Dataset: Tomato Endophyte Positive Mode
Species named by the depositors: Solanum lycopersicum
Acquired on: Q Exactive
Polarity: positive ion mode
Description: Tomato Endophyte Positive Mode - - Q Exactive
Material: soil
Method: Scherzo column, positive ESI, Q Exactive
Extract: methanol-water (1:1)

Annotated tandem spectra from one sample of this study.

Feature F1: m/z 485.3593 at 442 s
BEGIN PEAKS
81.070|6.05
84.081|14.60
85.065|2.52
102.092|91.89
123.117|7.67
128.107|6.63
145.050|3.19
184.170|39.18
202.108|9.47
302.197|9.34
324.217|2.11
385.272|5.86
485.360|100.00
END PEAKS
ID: Ion C26H49N2O6+, likely [M+H]+ of C26H48N2O6; structure open.
Structure candidates for C26H48N2O6 [M+H]+, most likely first: CC1(C)CC(OC(=O)CCC(=O)OC2CC(C)(C)N(CCO)C(C)(C)C2)CC(C)(C)N1CCO: 0.49; CCON1C(C)(C)CC(OC(=O)CCC(=O)OC2CC(C)(C)N(OCC)C(C)(C)C2)CC1(C)C: 0.05; something else: 0.46
Assigned peaks: 485.360 C26H49N2O6+ precursor; 385.272 C20H37N2O5+; 302.197 C15H28NO5+; 202.108 C9H16NO4+; 184.170 C11H22NO+; 128.107 C7H14NO+; 123.117 C9H15+; 102.092 C5H12NO+; 84.081 C5H10N+; 81.070 C6H9+

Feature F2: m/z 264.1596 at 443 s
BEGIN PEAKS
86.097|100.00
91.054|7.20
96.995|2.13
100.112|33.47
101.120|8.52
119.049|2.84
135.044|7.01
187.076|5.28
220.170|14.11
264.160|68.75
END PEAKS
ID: Tentative composition C15H22NO3+.
Assigned peaks: 264.160 C15H22NO3+ precursor; 220.170 C14H22NO+ (CO2 lost); 187.076 C12H11O2+ (C3H11NO lost); 135.044 C8H7O2+; 100.112 C6H14N+; 91.054 C7H7+; 86.097 C5H12N+

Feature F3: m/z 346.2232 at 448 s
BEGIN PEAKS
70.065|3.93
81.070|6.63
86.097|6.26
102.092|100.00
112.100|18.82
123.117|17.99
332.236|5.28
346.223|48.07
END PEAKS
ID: Ion C17H32NO6+, likely [M+H]+ of C17H31NO6; structure open.
Structure candidates for C17H31NO6 [M+H]+, most likely first: CC1(C)CC(OC(=O)CCC(=O)OCCO)CC(C)(C)N1CCO (in silico): 0.16; CC1(C)CC(OCCOC(=O)CCC(=O)O)CC(C)(C)N1CCO (in silico): 0.05; something else: 0.79
Assigned peaks: 346.223 C17H32NO6+ precursor; 123.117 C9H15+; 102.092 C5H12NO+; 86.097 C5H12N+; 81.070 C6H9+

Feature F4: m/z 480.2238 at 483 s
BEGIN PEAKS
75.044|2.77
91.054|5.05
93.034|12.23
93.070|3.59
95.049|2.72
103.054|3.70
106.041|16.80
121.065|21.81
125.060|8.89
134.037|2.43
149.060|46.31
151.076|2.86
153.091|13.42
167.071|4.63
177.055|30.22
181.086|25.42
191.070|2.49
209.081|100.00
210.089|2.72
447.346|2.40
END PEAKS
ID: Ion C24H34NO9+, likely [M+NH4]+ of C24H30O9; structure open.
Assigned peaks: 209.081 C11H13O4+; 181.086 C10H13O3+; 177.055 C10H9O3+; 167.071 C9H11O3+; 153.091 C9H13O2+; 149.060 C9H9O2+; 125.060 C7H9O2+; 121.065 C8H9O+; 106.041 C7H6O+•; 93.034 C6H5O+; 91.054 C7H7+

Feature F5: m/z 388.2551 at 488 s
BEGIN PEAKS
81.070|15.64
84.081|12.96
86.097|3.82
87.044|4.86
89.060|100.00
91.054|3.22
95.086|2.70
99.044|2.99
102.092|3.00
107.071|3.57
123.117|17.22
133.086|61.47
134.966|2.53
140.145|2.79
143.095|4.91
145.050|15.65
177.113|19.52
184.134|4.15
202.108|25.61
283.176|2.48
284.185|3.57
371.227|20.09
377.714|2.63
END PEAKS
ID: The ion is C16H38NO9+. Likely class: Organooxygen compounds.
Assigned peaks: 371.227 C16H35O9+ (NH3 lost); 202.108 C9H16NO4+; 184.134 C10H18NO2+; 177.113 C8H17O4+; 145.050 C6H9O4+; 133.086 C6H13O3+; 123.117 C9H15+; 89.060 C4H9O2+; 87.044 C4H7O2+; 81.070 C6H9+

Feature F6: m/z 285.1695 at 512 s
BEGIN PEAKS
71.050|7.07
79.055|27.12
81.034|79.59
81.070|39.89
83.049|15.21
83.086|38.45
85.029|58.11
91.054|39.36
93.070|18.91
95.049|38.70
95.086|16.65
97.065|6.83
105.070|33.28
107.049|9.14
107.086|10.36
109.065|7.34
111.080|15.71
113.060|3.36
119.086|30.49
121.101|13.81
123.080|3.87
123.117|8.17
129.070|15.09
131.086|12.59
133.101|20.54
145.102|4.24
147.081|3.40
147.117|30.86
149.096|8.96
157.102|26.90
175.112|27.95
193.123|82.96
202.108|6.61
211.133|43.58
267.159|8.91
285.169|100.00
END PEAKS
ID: The ion is C15H25O5+.
Assigned peaks: 285.169 C15H25O5+ precursor; 267.159 C15H23O4+ (H2O lost); 211.133 C12H19O3+ (C3H6O2 lost); 193.123 C12H17O2+ (C3H8O3 lost); 175.112 C12H15O+; 157.102 C12H13+; 149.096 C10H13O+; 147.117 C11H15+; 147.081 C10H11O+; 145.102 C11H13+; 133.101 C10H13+; 131.086 C10H11+; 129.070 C10H9+; 123.117 C9H15+; 123.080 C8H11O+; 121.101 C9H13+; 119.086 C9H11+; 113.060 C6H9O2+; 111.080 C7H11O+; 109.065 C7H9O+; 107.086 C8H11+; 107.049 C7H7O+; 105.070 C8H9+; 97.065 C6H9O+; 95.086 C7H11+; 95.049 C6H7O+; 93.070 C7H9+; 91.054 C7H7+; 85.029 C4H5O2+; 83.086 C6H11+; 83.049 C5H7O+; 81.070 C6H9+; 81.034 C5H5O+; 79.055 C6H7+; 71.050 C4H7O+

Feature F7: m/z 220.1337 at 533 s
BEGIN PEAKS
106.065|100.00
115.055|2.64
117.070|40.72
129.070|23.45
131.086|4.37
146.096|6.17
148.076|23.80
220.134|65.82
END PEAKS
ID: Ion C13H18NO2+, likely [M+H]+ of C13H17NO2; structure open.
Assigned peaks: 220.134 C13H18NO2+ precursor; 148.076 C9H10NO+ (C4H8O lost); 146.096 C10H12N+ (C3H6O2 lost); 131.086 C10H11+ (C3H7NO2 lost); 129.070 C10H9+ (C3H9NO2 lost); 117.070 C9H9+; 106.065 C7H8N+

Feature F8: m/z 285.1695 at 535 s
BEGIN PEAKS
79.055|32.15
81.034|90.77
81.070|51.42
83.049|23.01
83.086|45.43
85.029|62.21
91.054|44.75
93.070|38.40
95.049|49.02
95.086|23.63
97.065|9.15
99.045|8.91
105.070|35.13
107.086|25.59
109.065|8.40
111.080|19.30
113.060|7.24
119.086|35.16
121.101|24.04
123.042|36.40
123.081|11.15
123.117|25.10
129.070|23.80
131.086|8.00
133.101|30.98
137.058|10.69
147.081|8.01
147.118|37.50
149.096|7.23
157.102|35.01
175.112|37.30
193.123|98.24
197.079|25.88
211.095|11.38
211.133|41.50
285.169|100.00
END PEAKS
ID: The ion is C15H25O5+.
Assigned peaks: 285.169 C15H25O5+ precursor; 211.133 C12H19O3+ (C3H6O2 lost); 193.123 C12H17O2+ (C3H8O3 lost); 175.112 C12H15O+; 157.102 C12H13+; 149.096 C10H13O+; 147.118 C11H15+; 147.081 C10H11O+; 133.101 C10H13+; 131.086 C10H11+; 129.070 C10H9+; 123.117 C9H15+; 123.081 C8H11O+; 121.101 C9H13+; 119.086 C9H11+; 113.060 C6H9O2+; 111.080 C7H11O+; 109.065 C7H9O+; 107.086 C8H11+; 105.070 C8H9+; 99.045 C5H7O2+; 97.065 C6H9O+; 95.086 C7H11+; 95.049 C6H7O+; 93.070 C7H9+; 91.054 C7H7+; 85.029 C4H5O2+; 83.086 C6H11+; 83.049 C5H7O+; 81.070 C6H9+; 81.034 C5H5O+; 79.055 C6H7+

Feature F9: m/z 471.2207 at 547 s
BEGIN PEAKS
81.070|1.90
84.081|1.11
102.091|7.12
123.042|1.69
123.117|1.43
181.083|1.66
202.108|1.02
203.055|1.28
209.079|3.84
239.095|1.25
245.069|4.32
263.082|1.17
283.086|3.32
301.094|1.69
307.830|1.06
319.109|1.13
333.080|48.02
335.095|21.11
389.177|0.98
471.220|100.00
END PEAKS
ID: Ion C21H36NaO10+, likely [M+Na]+ of C21H36O10; structure open.
Structure candidates for C21H36O10 [M+Na]+, most likely first: CC(C)=CCCC(C)=CCOC1OC(COC2OC(CO)C(O)C2O)C(O)C(O)C1O: 0.09; Linalyl beta-vicianoside, C=CC(C)(CCC=C(C)C)OC1OC(COC2OCC(O)C(O)C2O)C(O)C(O)C1O: 0.06; C=CC(C)(CCC=C(C)C)OC1OC(COC2OC(CO)C(O)C2O)C(O)C(O)C1O: 0.05; C=CC(C)(CCC=C(C)C)OC1OC(COC2OCC(O)(CO)C2O)C(O)C(O)C1O: 0.04; something else: 0.76
Assigned peaks: 471.220 C21H36NaO10+ precursor; 335.095 C11H20NaO10+; 333.080 C11H18NaO10+; 209.079 C9H14NaO4+

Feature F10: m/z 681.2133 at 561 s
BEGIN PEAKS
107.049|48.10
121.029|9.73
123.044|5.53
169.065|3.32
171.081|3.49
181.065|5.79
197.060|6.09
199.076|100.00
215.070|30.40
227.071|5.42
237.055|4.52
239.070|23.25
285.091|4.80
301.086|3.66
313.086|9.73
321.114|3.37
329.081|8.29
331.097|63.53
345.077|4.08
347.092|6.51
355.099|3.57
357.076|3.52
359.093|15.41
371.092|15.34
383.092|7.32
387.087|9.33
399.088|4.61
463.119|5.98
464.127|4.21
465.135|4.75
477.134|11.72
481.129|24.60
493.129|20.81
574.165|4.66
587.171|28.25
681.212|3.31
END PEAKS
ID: Ion C42H33O9+, likely [M+H]+ of C42H32O9; structure open.
Structure candidates for C42H32O9 [M+H]+, most likely first: Canaliculatol, Oc1ccc(C2Oc3cc(O)cc4c3C2c2cc(O)cc(O)c2C(c2ccc(O)cc2)C2c3cc(O)cc(O)c3C(c3ccc(O)cc3)C42)cc1: 0.30; Oc1ccc(C2Oc3cc(O)cc4c3C2c2cc(O)cc(O)c2C(c2ccc(O)cc2)C2c3cc(O)cc(O)c3C4C2c2ccc(O)cc2)cc1: 0.12; ampelopsin C, Oc1ccc(C2Oc3cc(O)c4c5c3C2c2cc(O)cc(O)c2C(c2ccc(O)cc2)C5C(c2cc(O)cc(O)c2)C4c2ccc(O)cc2)cc1: 0.05; Vaticanol E, Oc1ccc(C2Oc3cc(O)c4c5c3C2c2cc(O)cc(O)c2C(c2ccc(O)cc2)C5C(c2ccc(O)cc2)C4c2cc(O)cc(O)c2)cc1: 0.04; something else: 0.49
Assigned peaks: 681.212 C42H33O9+ precursor; 587.171 C36H27O8+ (C6H6O lost); 493.129 C30H21O7+; 481.129 C29H21O7+; 477.134 C30H21O6+; 465.135 C29H21O6+; 463.119 C29H19O6+; 399.088 C24H15O6+; 387.087 C23H15O6+; 383.092 C24H15O5+; 371.092 C23H15O5+; 359.093 C22H15O5+; 347.092 C21H15O5+; 345.077 C21H13O5+; 331.097 C21H15O4+; 329.081 C21H13O4+; 313.086 C21H13O3+; 285.091 C20H13O2+; 239.070 C15H11O3+; 237.055 C15H9O3+; 227.071 C14H11O3+; 215.070 C13H11O3+; 199.076 C13H11O2+; 197.060 C13H9O2+; 181.065 C13H9O+; 123.044 C7H7O2+; 121.029 C7H5O2+; 107.049 C7H7O+

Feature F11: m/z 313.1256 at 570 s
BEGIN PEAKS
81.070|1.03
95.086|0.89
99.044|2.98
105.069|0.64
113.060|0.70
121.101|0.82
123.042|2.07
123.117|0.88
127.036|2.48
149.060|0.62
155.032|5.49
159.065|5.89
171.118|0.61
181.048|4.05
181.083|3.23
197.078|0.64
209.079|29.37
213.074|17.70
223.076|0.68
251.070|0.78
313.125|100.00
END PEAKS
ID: Ion C13H22NaO7+, likely [M+Na]+ of C13H22O7; structure open.
Assigned peaks: 313.125 C13H22NaO7+ precursor; 213.074 C8H14NaO5+; 209.079 C9H14NaO4+; 181.083 C8H14NaO3+; 181.048 C7H10NaO4+; 159.065 C7H11O4+; 155.032 C5H8NaO4+; 127.036 C4H8NaO3+; 123.042 C5H8NaO2+; 99.044 C5H7O2+

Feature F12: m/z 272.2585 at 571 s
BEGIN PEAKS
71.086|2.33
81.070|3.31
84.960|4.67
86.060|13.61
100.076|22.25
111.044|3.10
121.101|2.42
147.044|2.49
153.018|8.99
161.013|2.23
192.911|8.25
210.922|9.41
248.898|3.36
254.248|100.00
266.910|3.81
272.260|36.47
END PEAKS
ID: Ion C16H34NO2+, likely [M+H]+ of C16H33NO2; structure open.
Structure candidates for C16H33NO2 [M+H]+, most likely first: CCCCCCCCCCCCN1CCOC(O)C1 (in silico): 0.11; something else: 0.89
Assigned peaks: 272.260 C16H34NO2+ precursor; 254.248 C16H32NO+ (H2O lost); 100.076 C5H10NO+; 86.060 C4H8NO+
